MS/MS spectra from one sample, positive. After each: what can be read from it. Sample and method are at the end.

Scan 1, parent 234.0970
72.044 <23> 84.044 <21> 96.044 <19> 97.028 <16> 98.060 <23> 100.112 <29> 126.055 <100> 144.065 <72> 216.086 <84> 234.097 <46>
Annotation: Ion C9H16NO6+, likely [M+H]+ of C9H15NO6; structure open. Observed at 1.3 min.
Peaks: 72.044 C3H6NO+; 84.044 C4H6NO+; 96.044 C5H6NO+; 97.028 C5H5O2+; 98.060 C5H8NO+; 100.112 C6H14N+; 126.055 C6H8NO2+; 144.065 C6H10NO3+ (loss of C3H6O3); 216.086 C9H14NO5+ (loss of H2O); 234.097 precursor
Ranked candidates: Muramic acid, CC(OC1C(N)C(O)OC(CO)C1O)C(=O)O as [M+H-H2O]+ (0.14); CC(OC(C(N)C=O)C(O)C(O)CO)C(=O)O as [M+H-H2O]+ (0.09); CC(OC1C(N)C2OCC(O2)C1O)C(=O)O as [M+H]+ (0.06); not listed (0.71)

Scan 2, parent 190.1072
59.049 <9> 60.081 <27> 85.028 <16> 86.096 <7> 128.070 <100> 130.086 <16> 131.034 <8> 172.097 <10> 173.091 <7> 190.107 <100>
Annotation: Composition C8H16NO4+; not identified further. Observed at 1.3 min.
Peaks: 59.049 C3H7O+; 60.081 C3H10N+; 85.028 C4H5O2+; 86.096 C5H12N+; 128.070 C6H10NO2+ (loss of C2H6O2); 130.086 C6H12NO2+ (loss of C2H4O2); 131.034 C5H7O4+ (loss of C3H9N); 172.097 C8H14NO3+ (loss of H2O); 190.107 precursor

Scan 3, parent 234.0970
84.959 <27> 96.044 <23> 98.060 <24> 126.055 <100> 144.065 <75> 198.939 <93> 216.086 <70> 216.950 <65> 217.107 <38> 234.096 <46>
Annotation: Composition C9H16NO6+; not identified further. Observed at 1.2 min.
Peaks: 96.044 C5H6NO+; 98.060 C5H8NO+; 126.055 C6H8NO2+; 144.065 C6H10NO3+ (loss of C3H6O3); 216.086 C9H14NO5+ (loss of H2O); 234.096 precursor
Ranked candidates: Muramic acid, CC(OC1C(N)C(O)OC(CO)C1O)C(=O)O as [M+H-H2O]+ (0.30); CC(OC1C(N)C2OCC(O2)C1O)C(=O)O as [M+H]+ (0.13); not listed (0.57)

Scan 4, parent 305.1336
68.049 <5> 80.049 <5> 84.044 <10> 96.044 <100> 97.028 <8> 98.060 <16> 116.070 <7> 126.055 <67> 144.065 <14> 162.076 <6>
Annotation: Composition C12H21N2O7+; not identified further. Observed at 1.4 min.
Peaks: 68.049 C4H6N+; 80.049 C5H6N+; 84.044 C4H6NO+; 96.044 C5H6NO+; 97.028 C5H5O2+; 98.060 C5H8NO+; 116.070 C5H10NO2+; 126.055 C6H8NO2+; 144.065 C6H10NO3+; 162.076 C6H12NO4+
Ranked candidates for C12H22N2O8 [M+H-H2O]+: CC(NC(=O)C(C)OC1C(N)C(O)OC(CO)C1O)C(=O)O (0.30); not listed (0.70)

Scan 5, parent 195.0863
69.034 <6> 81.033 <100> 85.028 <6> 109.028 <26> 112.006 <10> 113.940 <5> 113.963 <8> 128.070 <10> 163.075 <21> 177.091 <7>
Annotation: Ion C7H15O6+, likely [M+H]+ of C7H14O6; structure open. Observed at 1.2 min.
Peaks: 69.034 C4H5O+; 81.033 C5H5O+; 85.028 C4H5O2+; 109.028 C6H5O2+ (loss of CH10O4)
Ranked candidates for C7H14O6 [M+H]+: Quebrachitol, COC1C(O)C(O)C(O)C(O)C1O (0.29); not listed (0.71)

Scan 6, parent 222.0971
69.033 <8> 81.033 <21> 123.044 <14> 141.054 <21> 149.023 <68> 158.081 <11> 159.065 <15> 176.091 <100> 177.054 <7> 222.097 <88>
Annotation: Ion C8H16NO6+, likely [M+H]+ of C8H15NO6; structure open. Class: Carboxylic acids and derivatives. Observed at 1.2 min.
Peaks: 69.033 C4H5O+; 81.033 C5H5O+; 123.044 C7H7O2+ (loss of CH9NO4); 141.054 C7H9O3+ (loss of CH7NO3); 158.081 C7H12NO3+ (loss of CH2O2 + H2O); 159.065 C7H11O4+ (loss of CH5NO2); 176.091 C7H14NO4+ (loss of CH2O2); 222.097 precursor

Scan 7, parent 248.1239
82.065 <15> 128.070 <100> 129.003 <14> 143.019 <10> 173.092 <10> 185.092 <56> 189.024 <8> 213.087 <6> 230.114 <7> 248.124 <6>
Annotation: Ion C9H18N3O5+, likely [M+H]+ of C9H17N3O5; structure open. Class: Carboxylic acids and derivatives. Observed at 1.2 min.
Peaks: 82.065 C5H8N+; 128.070 C6H10NO2+; 173.092 C7H13N2O3+ (loss of C2H5NO2); 185.092 C8H13N2O3+ (loss of CH5NO2); 213.087 C9H13N2O4+ (loss of H2O + NH3); 230.114 C9H16N3O4+ (loss of H2O); 248.124 precursor
Ranked candidates for C9H17N3O5 [M+H]+: 2,6-diamino-7-(carboxymethylamino)-7-oxoheptanoic acid, NC(CCCC(N)C(=O)NCC(=O)O)C(=O)O (0.35); not listed (0.65)

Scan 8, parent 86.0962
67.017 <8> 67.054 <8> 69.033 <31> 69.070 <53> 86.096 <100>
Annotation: Composition C5H12N+; not identified further. Observed at 1.4 min.
Peaks: 69.070 C5H9+ (loss of NH3); 86.096 precursor

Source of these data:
Listed for the study as a whole: Bacteria, Fungi
MS platform: Q Exactive Plus
Material: wood shavings extract
Extract: 50% methanol soak
Method: reverse phase LC-MS/MS, Q Exactive Plus
Dataset: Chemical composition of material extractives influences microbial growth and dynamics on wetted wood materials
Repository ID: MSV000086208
